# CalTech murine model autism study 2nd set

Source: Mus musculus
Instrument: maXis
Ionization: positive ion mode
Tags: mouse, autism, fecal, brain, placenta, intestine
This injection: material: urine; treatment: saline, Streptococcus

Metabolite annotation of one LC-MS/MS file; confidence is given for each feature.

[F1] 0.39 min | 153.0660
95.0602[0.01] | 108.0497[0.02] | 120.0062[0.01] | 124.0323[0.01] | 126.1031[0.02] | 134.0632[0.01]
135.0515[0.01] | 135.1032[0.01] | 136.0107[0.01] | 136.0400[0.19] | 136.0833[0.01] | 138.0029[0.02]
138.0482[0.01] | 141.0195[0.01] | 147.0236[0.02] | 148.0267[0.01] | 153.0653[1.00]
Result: Likely formula C7H8N2O2 ([M+H]+, ion C7H9N2O2+).
Annotated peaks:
- 95.0602: C5H7N2+
- 136.0400: C7H6NO2+
- 153.0653: C7H9N2O2+ (precursor)
Chance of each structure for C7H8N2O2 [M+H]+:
- N1-Methyl-4-pyridone-3-carboxamide, Cn1ccc(=O)c(C(N)=O)c1, p=0.43
- 2,5-dihydroxybenzenecarboximidamide, N=C(N)c1cc(O)ccc1O, p=0.03
- other, p=0.54

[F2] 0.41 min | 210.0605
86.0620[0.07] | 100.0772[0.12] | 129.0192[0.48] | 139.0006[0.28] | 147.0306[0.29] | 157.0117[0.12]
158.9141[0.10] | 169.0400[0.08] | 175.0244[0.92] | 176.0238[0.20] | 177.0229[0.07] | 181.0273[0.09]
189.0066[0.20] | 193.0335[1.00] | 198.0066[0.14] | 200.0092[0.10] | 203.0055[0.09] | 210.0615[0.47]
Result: Composition C6H12NO7+; not identified further.
Annotated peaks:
- 129.0192: C5H5O4+
- 175.0244: C6H7O6+
- 193.0335: C6H9O7+
- 210.0615: C6H12NO7+ (precursor)

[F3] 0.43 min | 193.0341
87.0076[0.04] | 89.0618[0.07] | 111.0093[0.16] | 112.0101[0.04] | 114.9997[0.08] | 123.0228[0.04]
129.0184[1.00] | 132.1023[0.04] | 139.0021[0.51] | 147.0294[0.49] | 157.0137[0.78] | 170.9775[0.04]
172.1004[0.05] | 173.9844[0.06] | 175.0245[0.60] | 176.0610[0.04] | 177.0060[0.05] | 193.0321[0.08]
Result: Putatively Citric acid (C6H8O7, [M+H]+): O=C(O)CC(O)(CC(=O)O)C(=O)O. Belongs to Organic acids and derivatives / Carboxylic acids and derivatives. Co-elutes with F2, which gives this ion as a fragment: possibly formed in the source.
Annotated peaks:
- 129.0184: C5H5O4+
- 147.0294: C5H7O5+
- 157.0137: C6H5O5+
- 175.0245: C6H7O6+

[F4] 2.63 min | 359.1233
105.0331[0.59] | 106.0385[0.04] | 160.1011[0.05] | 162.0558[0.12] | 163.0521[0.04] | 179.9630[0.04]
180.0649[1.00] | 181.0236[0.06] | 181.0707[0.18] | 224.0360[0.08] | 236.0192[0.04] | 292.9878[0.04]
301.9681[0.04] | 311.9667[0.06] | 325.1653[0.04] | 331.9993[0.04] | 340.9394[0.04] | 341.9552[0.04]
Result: Composition C18H19N2O6+; not identified further. Class: Benzene and substituted derivatives.
Annotated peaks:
- 105.0331: C7H5O+
- 162.0558: C9H8NO2+
- 180.0649: C9H10NO3+
- 181.0236: C7H5N2O4+

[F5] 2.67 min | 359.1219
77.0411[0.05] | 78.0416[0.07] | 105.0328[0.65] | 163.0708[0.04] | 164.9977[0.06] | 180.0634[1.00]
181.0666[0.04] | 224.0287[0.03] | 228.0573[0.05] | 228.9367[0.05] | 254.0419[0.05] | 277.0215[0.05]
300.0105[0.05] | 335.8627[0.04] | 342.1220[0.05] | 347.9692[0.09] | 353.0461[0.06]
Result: Composition C18H19N2O6+; not identified further. Class: Benzene and substituted derivatives.
Annotated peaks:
- 105.0328: C7H5O+

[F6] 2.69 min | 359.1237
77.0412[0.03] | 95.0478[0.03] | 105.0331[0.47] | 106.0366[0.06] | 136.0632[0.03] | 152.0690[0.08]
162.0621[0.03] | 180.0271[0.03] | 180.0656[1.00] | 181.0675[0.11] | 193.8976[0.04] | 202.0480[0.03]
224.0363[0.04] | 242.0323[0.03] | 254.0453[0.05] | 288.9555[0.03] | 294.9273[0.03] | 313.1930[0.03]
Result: Composition C18H19N2O6+; not identified further. Class: Benzene and substituted derivatives.
Annotated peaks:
- 105.0331: C7H5O+
- 180.0656: C9H10NO3+
- 254.0453: C14H8NO4+

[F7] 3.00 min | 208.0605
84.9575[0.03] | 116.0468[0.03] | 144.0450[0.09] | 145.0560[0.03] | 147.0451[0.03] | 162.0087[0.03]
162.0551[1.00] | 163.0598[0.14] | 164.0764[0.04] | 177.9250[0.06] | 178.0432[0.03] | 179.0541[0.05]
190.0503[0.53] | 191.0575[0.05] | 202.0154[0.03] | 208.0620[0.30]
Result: Likely formula C10H9NO4 ([M+H]+, ion C10H10NO4+).
Annotated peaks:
- 144.0450: C9H6NO+
- 162.0551: C9H8NO2+
- 190.0503: C10H8NO3+
- 208.0620: C10H10NO4+ (precursor)
Chance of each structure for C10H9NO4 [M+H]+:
- 2-(6-hydroxy-2-oxo-1,3-dihydroindol-3-yl)acetic acid, O=C(O)CC1C(=O)Nc2cc(O)ccc21, p=0.08
- 2-(7-hydroxy-2-oxo-1,3-dihydroindol-3-yl)acetic acid, O=C(O)CC1C(=O)Nc2c(O)cccc21, p=0.07
- 2-(5-hydroxy-2-oxo-1,3-dihydroindol-3-yl)acetic acid, O=C(O)CC1C(=O)Nc2ccc(O)cc21 (in silico), p=0.05
- other, p=0.80

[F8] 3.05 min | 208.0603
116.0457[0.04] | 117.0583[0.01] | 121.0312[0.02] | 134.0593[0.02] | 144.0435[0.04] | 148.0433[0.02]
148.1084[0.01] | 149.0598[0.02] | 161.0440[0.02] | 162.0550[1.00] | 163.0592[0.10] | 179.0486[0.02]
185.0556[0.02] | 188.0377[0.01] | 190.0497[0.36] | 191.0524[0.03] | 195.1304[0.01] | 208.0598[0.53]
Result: Likely formula C10H9NO4 ([M+H]+, ion C10H10NO4+).
Annotated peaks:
- 162.0550: C9H8NO2+
- 190.0497: C10H8NO3+
- 208.0598: C10H10NO4+ (precursor)
Chance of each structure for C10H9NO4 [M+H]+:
- 2-(6-hydroxy-2-oxo-1,3-dihydroindol-3-yl)acetic acid, O=C(O)CC1C(=O)Nc2cc(O)ccc21, p=0.08
- 2-(7-hydroxy-2-oxo-1,3-dihydroindol-3-yl)acetic acid, O=C(O)CC1C(=O)Nc2c(O)cccc21, p=0.07
- 2-(5-hydroxy-2-oxo-1,3-dihydroindol-3-yl)acetic acid, O=C(O)CC1C(=O)Nc2ccc(O)cc21 (in silico), p=0.05
- other, p=0.80

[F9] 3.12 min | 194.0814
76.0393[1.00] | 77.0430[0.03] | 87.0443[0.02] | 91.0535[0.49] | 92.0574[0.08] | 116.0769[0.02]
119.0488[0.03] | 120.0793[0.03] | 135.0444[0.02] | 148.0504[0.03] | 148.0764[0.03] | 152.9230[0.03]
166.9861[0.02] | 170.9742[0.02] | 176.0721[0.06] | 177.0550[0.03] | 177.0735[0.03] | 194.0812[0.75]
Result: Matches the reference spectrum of Phenylacetylglycine. Formula C10H11NO3, ion [M+H]+, structure O=C(O)CNC(=O)Cc1ccccc1. (Organic acids and derivatives / Carboxylic acids and derivatives).
Annotated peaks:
- 76.0393: C2H6NO2+
- 91.0535: C7H7+ benzyl/tropylium
- 176.0721: C10H10NO2+
- 194.0812: C10H12NO3+ (precursor)

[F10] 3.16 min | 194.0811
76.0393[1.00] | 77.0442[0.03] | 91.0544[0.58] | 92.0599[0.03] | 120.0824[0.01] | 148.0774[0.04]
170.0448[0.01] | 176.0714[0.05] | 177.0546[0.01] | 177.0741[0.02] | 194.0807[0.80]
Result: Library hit: Phenylacetylglycine; C10H11NO3; [M+H]+; O=C(O)CNC(=O)Cc1ccccc1. Compound class: Carboxylic acids and derivatives.
Annotated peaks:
- 76.0393: C2H6NO2+
- 91.0544: C7H7+ benzyl/tropylium
- 176.0714: C10H10NO2+
- 194.0807: C10H12NO3+ (precursor)

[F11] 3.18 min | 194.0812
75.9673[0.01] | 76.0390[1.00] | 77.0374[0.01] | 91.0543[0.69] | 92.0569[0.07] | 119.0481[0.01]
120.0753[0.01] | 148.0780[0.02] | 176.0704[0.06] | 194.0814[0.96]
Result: Phenylacetylglycine, C10H11NO3, [M+H]+, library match (level 2). SMILES O=C(O)CNC(=O)Cc1ccccc1. Class: Carboxylic acids and derivatives.
Annotated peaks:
- 76.0390: C2H6NO2+
- 91.0543: C7H7+ benzyl/tropylium
- 176.0704: C10H10NO2+
- 194.0814: C10H12NO3+ (precursor)

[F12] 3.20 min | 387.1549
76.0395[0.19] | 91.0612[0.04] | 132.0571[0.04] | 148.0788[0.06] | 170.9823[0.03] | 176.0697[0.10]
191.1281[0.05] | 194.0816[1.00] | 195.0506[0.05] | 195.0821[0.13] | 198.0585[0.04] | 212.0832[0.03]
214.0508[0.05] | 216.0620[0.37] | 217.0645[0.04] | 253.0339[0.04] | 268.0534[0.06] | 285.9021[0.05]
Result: Composition C20H23N2O6+; not identified further.
Annotated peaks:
- 76.0395: C2H6NO2+
- 176.0697: C10H10NO2+
- 194.0816: C10H12NO3+
- 214.0508: C12H8NO3+
- 216.0620: C9H12O6+•

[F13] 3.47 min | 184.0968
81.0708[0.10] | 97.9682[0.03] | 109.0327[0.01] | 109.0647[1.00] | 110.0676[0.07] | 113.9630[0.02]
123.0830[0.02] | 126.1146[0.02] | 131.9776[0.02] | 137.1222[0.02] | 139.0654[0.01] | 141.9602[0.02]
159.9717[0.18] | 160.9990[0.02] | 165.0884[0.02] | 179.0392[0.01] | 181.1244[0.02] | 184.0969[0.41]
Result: Composition C9H14NO3+; not identified further. Class: Carboxylic acids and derivatives.
Annotated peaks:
- 81.0708: C6H9+
- 109.0647: C7H9O+
- 184.0969: C9H14NO3+ (precursor)

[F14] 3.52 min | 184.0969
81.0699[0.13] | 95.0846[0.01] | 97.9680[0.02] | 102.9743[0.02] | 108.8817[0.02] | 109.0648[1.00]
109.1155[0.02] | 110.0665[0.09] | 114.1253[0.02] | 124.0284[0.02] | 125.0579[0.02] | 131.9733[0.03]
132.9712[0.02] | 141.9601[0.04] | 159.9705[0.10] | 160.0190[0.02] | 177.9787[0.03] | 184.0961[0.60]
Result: Composition C9H14NO3+; not identified further. Class: Carboxylic acids and derivatives.
Annotated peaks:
- 81.0699: C6H9+
- 109.0648: C7H9O+
- 184.0961: C9H14NO3+ (precursor)

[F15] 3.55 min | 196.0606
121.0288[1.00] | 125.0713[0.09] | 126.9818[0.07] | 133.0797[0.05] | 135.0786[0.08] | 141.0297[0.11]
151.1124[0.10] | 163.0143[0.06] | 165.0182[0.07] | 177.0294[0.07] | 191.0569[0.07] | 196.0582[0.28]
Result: Composition C9H10NO4+; not identified further.
Annotated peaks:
- 121.0288: C7H5O2+
- 165.0182: C8H5O4+

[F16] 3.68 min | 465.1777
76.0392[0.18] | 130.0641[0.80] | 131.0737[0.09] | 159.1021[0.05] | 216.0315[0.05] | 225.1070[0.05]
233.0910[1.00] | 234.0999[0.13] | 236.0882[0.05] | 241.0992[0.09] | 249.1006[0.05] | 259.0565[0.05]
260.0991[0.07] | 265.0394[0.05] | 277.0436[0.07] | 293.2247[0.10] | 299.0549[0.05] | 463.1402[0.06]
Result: Composition C24H25N4O6+; not identified further.
Annotated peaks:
- 76.0392: C2H6NO2+
- 130.0641: C9H8N+
- 159.1021: C8H15O3+
- 233.0910: C12H13N2O3+
- 234.0999: C12H14N2O3+•
- 236.0882: C7H14N3O6+
- 241.0992: C14H13N2O2+
- 299.0549: C16H11O6+

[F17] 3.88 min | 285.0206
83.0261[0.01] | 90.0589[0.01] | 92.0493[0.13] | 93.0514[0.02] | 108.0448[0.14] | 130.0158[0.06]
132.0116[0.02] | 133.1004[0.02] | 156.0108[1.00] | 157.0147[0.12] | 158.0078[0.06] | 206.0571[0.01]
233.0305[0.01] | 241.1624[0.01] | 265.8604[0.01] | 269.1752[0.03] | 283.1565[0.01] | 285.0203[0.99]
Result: [M+H]+ of C10H9ClN4O2S: Sulfachloropyridazine, Nc1ccc(S(=O)(=O)Nc2ccc(Cl)nn2)cc1, or an isomer much like it. Class: Benzene and substituted derivatives.
Annotated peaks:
- 92.0493: C6H6N+
- 108.0448: C6H6NO+
- 130.0158: C4H5ClN3+
- 156.0108: C6H6NO2S+
- 285.0203: C10H10ClN4O2S+ (precursor)
Chance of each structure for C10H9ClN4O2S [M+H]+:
- Sulfachloropyridazine, Nc1ccc(S(=O)(=O)Nc2ccc(Cl)nn2)cc1, p=0.45
- Sulfaclozine, Nc1ccc(S(=O)(=O)Nc2cncc(Cl)n2)cc1, p=0.04
- other, p=0.51

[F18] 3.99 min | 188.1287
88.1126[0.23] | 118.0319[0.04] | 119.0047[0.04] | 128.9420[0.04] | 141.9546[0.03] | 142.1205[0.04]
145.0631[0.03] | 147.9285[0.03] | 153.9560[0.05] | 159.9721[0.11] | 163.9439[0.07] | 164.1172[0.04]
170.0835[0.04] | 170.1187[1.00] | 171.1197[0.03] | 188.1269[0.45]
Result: Likely formula C9H17NO3 ([M+H]+, ion C9H18NO3+).
Annotated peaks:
- 88.1126: C5H14N+
- 170.1187: C9H16NO2+
- 188.1269: C9H18NO3+ (precursor)

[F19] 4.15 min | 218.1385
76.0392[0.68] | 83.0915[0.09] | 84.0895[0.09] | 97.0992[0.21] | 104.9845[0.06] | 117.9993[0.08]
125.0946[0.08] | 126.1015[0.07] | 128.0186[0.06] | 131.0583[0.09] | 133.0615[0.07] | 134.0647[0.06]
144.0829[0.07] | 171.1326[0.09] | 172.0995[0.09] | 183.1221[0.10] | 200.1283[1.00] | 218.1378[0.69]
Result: Composition C10H20NO4+; not identified further. Class: Carboxylic acids and derivatives.
Annotated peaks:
- 76.0392: C2H6NO2+
- 200.1283: C10H18NO3+
- 218.1378: C10H20NO4+ (precursor)

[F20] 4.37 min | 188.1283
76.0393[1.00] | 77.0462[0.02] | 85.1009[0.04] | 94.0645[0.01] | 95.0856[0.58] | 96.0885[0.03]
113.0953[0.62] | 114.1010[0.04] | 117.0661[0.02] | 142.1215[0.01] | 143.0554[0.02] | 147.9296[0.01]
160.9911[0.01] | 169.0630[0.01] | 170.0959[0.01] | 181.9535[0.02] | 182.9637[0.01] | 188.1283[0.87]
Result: Likely formula C9H17NO3 ([M+H]+, ion C9H18NO3+). Class: Carboxylic acids and derivatives.
Annotated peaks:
- 76.0393: C2H6NO2+
- 85.1009: C6H13+
- 95.0856: C7H11+
- 113.0953: C7H13O+
- 188.1283: C9H18NO3+ (precursor)
Chance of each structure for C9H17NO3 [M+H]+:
- N-Heptanoylglycine, CCCCCCC(=O)NCC(=O)O, p=0.08
- 4-methylhexanoylglycine, CCC(C)CCC(=O)NCC(=O)O, p=0.03
- other, p=0.89
